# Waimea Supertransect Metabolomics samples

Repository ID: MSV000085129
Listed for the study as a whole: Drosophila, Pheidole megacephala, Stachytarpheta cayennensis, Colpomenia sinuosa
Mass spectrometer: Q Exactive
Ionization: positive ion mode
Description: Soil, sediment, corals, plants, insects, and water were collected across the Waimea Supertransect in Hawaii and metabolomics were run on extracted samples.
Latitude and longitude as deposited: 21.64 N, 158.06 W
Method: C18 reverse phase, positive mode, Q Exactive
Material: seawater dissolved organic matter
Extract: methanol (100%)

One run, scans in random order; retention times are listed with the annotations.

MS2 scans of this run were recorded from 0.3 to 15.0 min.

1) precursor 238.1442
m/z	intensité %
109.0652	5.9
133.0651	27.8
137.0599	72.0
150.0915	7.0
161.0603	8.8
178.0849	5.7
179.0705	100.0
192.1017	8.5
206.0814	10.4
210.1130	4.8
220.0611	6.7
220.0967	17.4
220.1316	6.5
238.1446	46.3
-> Composition C13H20NO3+; not identified further. Class: Carboxylic acids and derivatives. Elutes at 2.5 min.

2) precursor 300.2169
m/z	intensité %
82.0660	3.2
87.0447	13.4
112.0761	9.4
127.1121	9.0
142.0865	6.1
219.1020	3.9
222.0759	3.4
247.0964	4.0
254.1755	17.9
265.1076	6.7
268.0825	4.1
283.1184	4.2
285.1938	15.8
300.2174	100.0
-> Composition C16H30NO4+; not identified further. Elutes at 3.0 min.

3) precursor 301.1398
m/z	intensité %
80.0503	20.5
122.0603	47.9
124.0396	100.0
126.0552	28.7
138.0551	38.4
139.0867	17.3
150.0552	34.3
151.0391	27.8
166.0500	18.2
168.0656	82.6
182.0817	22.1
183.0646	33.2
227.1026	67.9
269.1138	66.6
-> C13H21N2O6+; most likely C13H20N2O6 as [M+H]+. No structure assigned. Elutes at 2.3 min.

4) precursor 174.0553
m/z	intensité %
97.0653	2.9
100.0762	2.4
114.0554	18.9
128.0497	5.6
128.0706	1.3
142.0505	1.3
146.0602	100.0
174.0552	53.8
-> C10H8NO2+; most likely C10H7NO2 as [M+H]+. No structure assigned. Elutes at 2.7 min.
Structure candidates, most likely first: 2-quinolinecarboxylic acid, O=C(O)c1ccc2ccccc2n1 as [M+H]+ 0.26; (2-oxo-2,3-dihydro-1H-indol-3-yl)acetic acid, O=C(O)CC1C(O)=Nc2ccccc21 as [M+H-H2O]+ 0.07; not listed 0.67

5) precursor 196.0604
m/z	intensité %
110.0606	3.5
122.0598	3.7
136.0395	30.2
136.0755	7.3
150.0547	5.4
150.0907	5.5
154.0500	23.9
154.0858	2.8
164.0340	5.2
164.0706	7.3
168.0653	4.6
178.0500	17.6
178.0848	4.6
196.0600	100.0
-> C9H10NO4+; most likely C9H9NO4 as [M+H]+. No structure assigned. Elutes at 2.7 min.

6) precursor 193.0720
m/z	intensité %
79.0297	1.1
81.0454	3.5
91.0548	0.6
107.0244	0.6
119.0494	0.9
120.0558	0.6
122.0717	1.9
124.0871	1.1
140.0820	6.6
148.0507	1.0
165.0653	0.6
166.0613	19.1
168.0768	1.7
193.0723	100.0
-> Composition C8H9N4O2+; not identified further. Elutes at 2.3 min.
Structure candidates for C8H8N4O2 [M+H]+, most likely first: 6,7-dimethyl-1H-pteridine-2,4-dione, Cc1nc2[nH]c(=O)[nH]c(=O)c2nc1C 0.23; 7,8-dimethylpteridine-2,4-dione, Cc1cnc2c(=O)[nH]c(=O)nc-2n1C 0.16; 1,6-dimethylpteridine-2,4-dione, Cc1cnc2c(n1)c(=O)[nH]c(=O)n2C 0.03; Cc1cn(C)c2nc(=O)[nH]c(=O)c-2n1 (in silico) 0.03; not listed 0.55

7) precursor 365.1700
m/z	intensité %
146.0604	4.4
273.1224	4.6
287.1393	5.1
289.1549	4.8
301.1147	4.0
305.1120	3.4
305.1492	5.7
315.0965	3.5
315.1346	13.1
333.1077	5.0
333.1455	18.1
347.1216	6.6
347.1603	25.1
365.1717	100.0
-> Composition C18H25N2O6+; not identified further. Elutes at 3.0 min.

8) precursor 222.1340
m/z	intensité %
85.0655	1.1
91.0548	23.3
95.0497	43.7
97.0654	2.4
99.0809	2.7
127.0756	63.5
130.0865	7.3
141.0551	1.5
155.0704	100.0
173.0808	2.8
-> Composition C9H20NO5+; not identified further. This ion alone may not settle the call. Elutes at 2.2 min.

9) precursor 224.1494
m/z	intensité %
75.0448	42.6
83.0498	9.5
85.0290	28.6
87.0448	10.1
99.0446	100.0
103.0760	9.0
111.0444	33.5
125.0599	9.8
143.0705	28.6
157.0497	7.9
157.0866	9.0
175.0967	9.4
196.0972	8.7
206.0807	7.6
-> C9H22NO5+; most likely C9H18O5 as [M+NH4]+. No structure assigned. Class: Organooxygen compounds. Elutes at 2.2 min.

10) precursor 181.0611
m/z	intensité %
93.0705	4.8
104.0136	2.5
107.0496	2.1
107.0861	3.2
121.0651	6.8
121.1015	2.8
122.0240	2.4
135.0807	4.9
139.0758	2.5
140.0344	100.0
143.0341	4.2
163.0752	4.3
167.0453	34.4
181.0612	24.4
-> Composition C8H9N2O3+; not identified further. Class: Pyridines and derivatives. Elutes at 3.0 min.

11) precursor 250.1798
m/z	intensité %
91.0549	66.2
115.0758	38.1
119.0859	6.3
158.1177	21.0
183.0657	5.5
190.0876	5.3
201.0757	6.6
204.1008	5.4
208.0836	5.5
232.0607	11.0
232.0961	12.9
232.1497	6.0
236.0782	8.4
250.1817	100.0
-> C15H24NO2+; most likely C15H23NO2 as [M+H]+. No structure assigned. Elutes at 3.0 min.
Structure candidates for C15H23NO2 [M+H]+, most likely first: 6-(1-phenylpropan-2-ylamino)hexanoic acid, CC(Cc1ccccc1)NCCCCCC(=O)O 0.50; ethyl 4-(1-phenylpropan-2-ylamino)butanoate, CCOC(=O)CCCNC(C)Cc1ccccc1 0.04; not listed 0.46

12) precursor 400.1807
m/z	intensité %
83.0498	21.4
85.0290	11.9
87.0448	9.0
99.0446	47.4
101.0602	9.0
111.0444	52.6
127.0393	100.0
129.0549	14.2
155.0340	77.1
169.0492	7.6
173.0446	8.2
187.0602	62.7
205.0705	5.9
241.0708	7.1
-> C15H30NO11+; most likely C15H26O11 as [M+NH4]+. No structure assigned. Class: Organooxygen compounds. Elutes at 2.4 min.

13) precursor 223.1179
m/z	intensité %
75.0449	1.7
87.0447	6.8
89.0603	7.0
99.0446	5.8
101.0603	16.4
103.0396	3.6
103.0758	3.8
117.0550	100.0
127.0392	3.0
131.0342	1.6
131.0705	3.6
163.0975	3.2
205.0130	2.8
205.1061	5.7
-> C9H19O6+; most likely C9H18O6 as [M+H]+. No structure assigned. Elutes at 2.6 min.
Structure candidates for C9H18O6 [M+H]+, most likely first: methyl 2-[2-[2-(2-hydroxyethoxy)ethoxy]ethoxy]acetate, COC(=O)COCCOCCOCCO 0.22; 2-[2-(2-hydroxyethoxy)ethoxy]ethyl 2-methoxyacetate, COCC(=O)OCCOCCOCCO 0.12; not listed 0.66

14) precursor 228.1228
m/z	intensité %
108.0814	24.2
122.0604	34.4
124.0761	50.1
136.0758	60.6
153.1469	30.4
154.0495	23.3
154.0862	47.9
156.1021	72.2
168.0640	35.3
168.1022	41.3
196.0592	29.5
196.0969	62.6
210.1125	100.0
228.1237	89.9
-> C11H18NO4+; most likely C11H17NO4 as [M+H]+. No structure assigned. Elutes at 2.8 min.

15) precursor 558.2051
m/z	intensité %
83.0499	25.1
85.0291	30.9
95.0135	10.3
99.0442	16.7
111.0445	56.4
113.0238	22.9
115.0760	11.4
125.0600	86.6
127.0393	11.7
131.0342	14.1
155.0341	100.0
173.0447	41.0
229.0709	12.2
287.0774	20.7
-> C21H36NO16+; most likely C21H32O16 as [M+NH4]+. No structure assigned. Elutes at 3.0 min.

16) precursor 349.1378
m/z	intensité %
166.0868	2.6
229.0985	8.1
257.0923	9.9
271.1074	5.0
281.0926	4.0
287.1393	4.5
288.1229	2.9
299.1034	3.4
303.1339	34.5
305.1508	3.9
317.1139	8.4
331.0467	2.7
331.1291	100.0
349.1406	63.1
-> C17H21N2O6+; most likely C17H20N2O6 as [M+H]+. No structure assigned. Elutes at 2.5 min.

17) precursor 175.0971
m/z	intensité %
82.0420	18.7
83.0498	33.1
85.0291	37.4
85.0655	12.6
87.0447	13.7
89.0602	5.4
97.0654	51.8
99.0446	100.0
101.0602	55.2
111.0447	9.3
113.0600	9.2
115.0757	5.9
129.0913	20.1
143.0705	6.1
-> Composition C8H15O4+; not identified further. Elutes at 2.5 min.

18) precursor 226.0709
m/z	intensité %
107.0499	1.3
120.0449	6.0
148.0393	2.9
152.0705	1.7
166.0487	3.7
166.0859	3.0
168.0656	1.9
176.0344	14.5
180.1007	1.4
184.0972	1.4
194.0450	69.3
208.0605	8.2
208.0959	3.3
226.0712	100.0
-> C10H12NO5+; most likely C10H11NO5 as [M+H]+. No structure assigned. Elutes at 2.7 min.

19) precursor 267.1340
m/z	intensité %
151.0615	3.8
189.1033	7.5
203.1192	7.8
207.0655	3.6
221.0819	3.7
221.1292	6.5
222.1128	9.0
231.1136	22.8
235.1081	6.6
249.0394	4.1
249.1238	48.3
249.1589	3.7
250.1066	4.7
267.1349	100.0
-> C13H19N2O4+; most likely C13H18N2O4 as [M+H]+. No structure assigned. Elutes at 2.5 min.
Structure candidates for C13H18N2O4 [M+H]+, most likely first: 2-(4-aminobutanoylamino)-3-(4-hydroxyphenyl)propanoic acid, NCCCC(=O)NC(Cc1ccc(O)cc1)C(=O)O 0.06; CC(CC(N)=O)NC(Cc1ccc(O)cc1)C(=O)O 0.05; O=C(O)CCCCCCC(=O)Nc1ncccc1O (in silico) 0.05; not listed 0.84

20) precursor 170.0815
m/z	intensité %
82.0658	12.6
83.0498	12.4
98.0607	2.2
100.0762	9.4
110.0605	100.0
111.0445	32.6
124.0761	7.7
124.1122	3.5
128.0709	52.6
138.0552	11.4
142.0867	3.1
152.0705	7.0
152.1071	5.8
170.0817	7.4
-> Composition C8H12NO3+; not identified further. Elutes at 2.7 min.

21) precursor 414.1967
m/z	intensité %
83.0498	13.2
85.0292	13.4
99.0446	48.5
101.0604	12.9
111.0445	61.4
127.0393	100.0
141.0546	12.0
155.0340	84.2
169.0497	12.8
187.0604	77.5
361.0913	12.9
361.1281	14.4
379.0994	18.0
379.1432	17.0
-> C16H32NO11+; most likely C16H28O11 as [M+NH4]+. No structure assigned. Class: Organooxygen compounds. Elutes at 3.0 min.

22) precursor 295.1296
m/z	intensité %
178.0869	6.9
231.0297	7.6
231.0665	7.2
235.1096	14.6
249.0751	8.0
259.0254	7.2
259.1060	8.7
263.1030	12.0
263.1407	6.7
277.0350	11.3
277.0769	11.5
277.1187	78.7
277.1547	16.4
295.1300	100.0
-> Composition C14H19N2O5+; not identified further. Elutes at 2.5 min.

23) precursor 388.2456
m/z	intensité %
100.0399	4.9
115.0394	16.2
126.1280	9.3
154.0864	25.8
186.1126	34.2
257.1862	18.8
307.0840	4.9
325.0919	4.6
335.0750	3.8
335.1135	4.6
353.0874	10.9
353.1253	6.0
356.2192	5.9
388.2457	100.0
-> Composition C18H34N3O6+; not identified further. Class: Carboxylic acids and derivatives. Elutes at 2.5 min.

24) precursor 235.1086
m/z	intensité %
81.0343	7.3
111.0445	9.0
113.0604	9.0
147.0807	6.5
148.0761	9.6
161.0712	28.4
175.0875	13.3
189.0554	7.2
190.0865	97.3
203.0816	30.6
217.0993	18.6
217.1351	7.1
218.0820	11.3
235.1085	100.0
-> Tentative composition C12H15N2O3+. Elutes at 2.4 min.

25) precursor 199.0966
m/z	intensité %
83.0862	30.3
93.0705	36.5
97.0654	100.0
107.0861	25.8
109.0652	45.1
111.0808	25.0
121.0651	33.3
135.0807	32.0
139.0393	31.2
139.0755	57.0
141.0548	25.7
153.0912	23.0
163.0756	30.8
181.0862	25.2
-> C10H15O4+; most likely C10H14O4 as [M+H]+. No structure assigned. Elutes at 3.0 min.

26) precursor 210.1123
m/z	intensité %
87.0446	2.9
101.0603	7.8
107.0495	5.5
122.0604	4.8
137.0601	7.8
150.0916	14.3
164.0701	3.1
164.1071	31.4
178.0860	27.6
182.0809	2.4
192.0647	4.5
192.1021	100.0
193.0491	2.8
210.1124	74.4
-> C11H16NO3+; most likely C11H15NO3 as [M+H]+. No structure assigned. Elutes at 2.4 min.

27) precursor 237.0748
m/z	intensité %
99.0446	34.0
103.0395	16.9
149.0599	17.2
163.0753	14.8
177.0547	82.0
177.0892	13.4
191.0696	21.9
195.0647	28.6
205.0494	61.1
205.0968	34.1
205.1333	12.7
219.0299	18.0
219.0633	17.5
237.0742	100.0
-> Composition C10H14NaO5+; not identified further. This ion alone may not settle the call. Elutes at 2.9 min.
